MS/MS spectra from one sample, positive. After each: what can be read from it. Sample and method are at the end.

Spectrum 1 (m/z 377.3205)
1. 81.0700 = 56 <C6H9+>
2. 83.0857 = 64 <C6H11+>
3. 93.0700 = 8 <C7H9+>
4. 95.0855 = 17 <C7H11+>
5. 107.0855 = 13 <C8H11+>
6. 109.1012 = 17 <C8H13+>
7. 121.1012 = 9 <C9H13+>
8. 123.1167 = 9 <C9H15+>
9. 125.1326 = 20 <C9H17+>
10. 143.0854 = 8 <C11H11+>
11. 155.0856 = 10 <C12H11+>
12. 157.1013 = 41 <C12H13+>
13. 159.1169 = 17 <C12H15+>
14. 171.1171 = 9 <C13H15+>
15. 183.1170 = 26 <C14H15+>
16. 185.1326 = 8 <C14H17+>
17. 197.1320 = 12 <C15H17+>
18. 199.1485 = 11 <C15H19+>
19. 209.1323 = 8 <C16H17+>
20. 211.1483 = 15 <C16H19+>
21. 213.1644 = 8 <C16H21+>
22. 225.1647 = 9 <C17H21+>
23. 237.1638 = 15 <C18H21+>
24. 251.1792 = 37 <C19H23+>
25. 252.1871 = 25 <C19H24+•>
26. 253.1950 = 24 <C19H25+>
27. 293.2258 = 26 <C22H29+ loss of C6H12>
28. 377.3206 = 100 <C28H41+ (precursor)>
-> Composition C28H41+; not identified further. Class: Steroids and steroid derivatives. RT 11.8 min.
Chance of each structure: 0.10 CC(C)C(C)C=CC(C)C1CCC2C3=CC=C4C=CCCC4(C)C3=CCC21C as [M+H]+; 0.03 1alpha-hydroxyvitamin D2, C=C1C(=CC=C2CCCC3(C)C2CCC3C(C)C=CC(C)C(C)C)CC(O)CC1O as [M+H-2H2O]+; 0.87 none of these

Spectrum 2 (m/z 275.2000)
1. 79.0544 = 10 <C6H7+>
2. 81.0700 = 15 <C6H9+>
3. 83.0859 = 4 <C6H11+>
4. 91.0543 = 33 <C7H7+>
5. 93.0700 = 15 <C7H9+>
6. 95.0856 = 14 <C7H11+>
7. 105.0699 = 36 <C8H9+>
8. 107.0855 = 9 <C8H11+>
9. 109.1013 = 6 <C8H13+>
10. 117.0697 = 8 <C9H9+>
11. 119.0856 = 34 <C9H11+>
12. 121.1011 = 7 <C9H13+>
13. 131.0855 = 13 <C10H11+>
14. 133.1012 = 28 <C10H13+>
15. 135.1170 = 5 <C10H15+>
16. 145.1014 = 14 <C11H13+>
17. 147.1169 = 30 <C11H15+>
18. 149.0963 = 7 <C10H13O+>
19. 157.1016 = 4 <C12H13+>
20. 159.1170 = 16 <C12H15+>
21. 161.1326 = 14 <C12H17+>
22. 163.1118 = 4 <C11H15O+>
23. 173.1326 = 9 <C13H17+>
24. 183.1171 = 5
25. 215.1796 = 5 <C16H23+ loss of C2H4O2>
26. 239.1796 = 7 <C18H23+ loss of 2 H2O>
27. 257.1901 = 9 <C18H25O+ loss of H2O>
28. 275.2003 = 100 <C18H27O2+ (precursor)>
-> Composition C18H27O2+; not identified further. Class: Fatty Acyls. RT 11.7 min.

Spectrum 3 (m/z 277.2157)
1. 79.0544 = 28 <C6H7+>
2. 81.0700 = 28 <C6H9+>
3. 83.0857 = 7 <C6H11+>
4. 91.0542 = 10 <C7H7+>
5. 93.0699 = 50 <C7H9+>
6. 95.0856 = 20 <C7H11+>
7. 97.1011 = 4 <C7H13+>
8. 105.0700 = 8 <C8H9+>
9. 107.0855 = 36 <C8H11+>
10. 109.1012 = 10 <C8H13+>
11. 119.0856 = 9 <C9H11+>
12. 121.1012 = 40 <C9H13+>
13. 123.1168 = 3 <C9H15+>
14. 131.0855 = 5 <C10H11+>
15. 133.1012 = 13 <C10H13+>
16. 135.1168 = 43 <C10H15+>
17. 147.1168 = 6 <C11H15+>
18. 149.1326 = 38 <C11H17+>
19. 159.1166 = 5 <C12H15+>
20. 161.1323 = 5 <C12H17+>
21. 163.1483 = 10 <C12H19+>
22. 173.1324 = 3 <C13H17+>
23. 185.1328 = 3
24. 195.1373 = 3 <C12H19O2+ loss of C6H10>
25. 221.1538 = 4 <C14H21O2+ loss of C4H8>
26. 235.1694 = 4 <C15H23O2+ loss of C3H6>
27. 259.2057 = 4 <C18H27O+ loss of H2O>
28. 277.2159 = 100 <C18H29O2+ (precursor)>
-> Composition C18H29O2+; not identified further. RT 11.7 min.

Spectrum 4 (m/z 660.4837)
1. 83.0856 = 4 <C6H11+>
2. 470.3632 = 32 <C30H48NO3+>
3. 488.3738 = 91 <C30H50NO4+>
4. 616.2848 = 7
5. 660.4842 = 100 <C39H66NO7+ (precursor)>
-> Best formula C39H65NO7 as [M+H]+; not identified further. RT 11.8 min.

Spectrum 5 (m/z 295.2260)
1. 79.0545 = 25 <C6H7+>
2. 81.0701 = 48 <C6H9+>
3. 83.0858 = 17 <C6H11+>
4. 91.0543 = 19 <C7H7+>
5. 93.0700 = 38 <C7H9+>
6. 95.0493 = 19 <C6H7O+>
7. 95.0856 = 41 <C7H11+>
8. 105.0700 = 16 <C8H9+>
9. 107.0856 = 30 <C8H11+>
10. 109.1012 = 20 <C8H13+>
11. 119.0856 = 17 <C9H11+>
12. 121.1012 = 30 <C9H13+>
13. 123.1169 = 9 <C9H15+>
14. 133.1013 = 31 <C10H13+>
15. 135.1169 = 32 <C10H15+>
16. 147.1169 = 14 <C11H15+>
17. 149.1326 = 25 <C11H17+>
18. 159.1171 = 14 <C12H15+>
19. 161.1328 = 11 <C12H17+>
20. 163.1476 = 8 <C12H19+>
21. 165.1275 = 60 <C11H17O+>
22. 171.1165 = 8
23. 173.1326 = 10
24. 175.1483 = 8 <C13H19+>
25. 241.1947 = 9 <C18H25+ loss of 3 H2O>
26. 259.2056 = 22 <C18H27O+ loss of 2 H2O>
27. 277.2161 = 100 <C18H29O2+ loss of H2O>
28. 295.2266 = 18 <C18H31O3+ (precursor)>
-> Composition C18H31O3+; not identified further. RT 11.7 min.

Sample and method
Organism: Ampelomyces
Mass spectrometer: Q Exactive
Material: fungal Mycelia
Time: 24 h
Extract: methanol-water (1:1)
Method: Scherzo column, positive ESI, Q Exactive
Project: Tomato Endophyte Positive Mode
Accession: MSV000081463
